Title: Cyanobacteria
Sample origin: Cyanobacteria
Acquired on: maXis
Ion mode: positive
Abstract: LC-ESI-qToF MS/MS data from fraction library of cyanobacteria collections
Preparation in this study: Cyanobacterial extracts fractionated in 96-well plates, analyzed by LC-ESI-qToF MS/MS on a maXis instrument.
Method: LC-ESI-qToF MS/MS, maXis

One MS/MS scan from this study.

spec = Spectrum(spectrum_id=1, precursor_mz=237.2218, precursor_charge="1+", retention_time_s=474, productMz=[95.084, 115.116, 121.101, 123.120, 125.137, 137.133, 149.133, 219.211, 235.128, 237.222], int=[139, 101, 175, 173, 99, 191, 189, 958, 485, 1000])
The ion is C16H29O+.
Ranked candidates for C16H28O [M+H]+: Isobornyl cyclohexanol, CC1C2CC(CC2C2CCCC(O)C2)C1(C)C, p=0.14; something else, p=0.86
Fragment ions: m/z 237.222 C16H29O+ (precursor); m/z 219.211 C16H27+; m/z 149.133 C11H17+; m/z 137.133 C10H17+; m/z 121.101 C9H13+; m/z 95.084 C7H11+
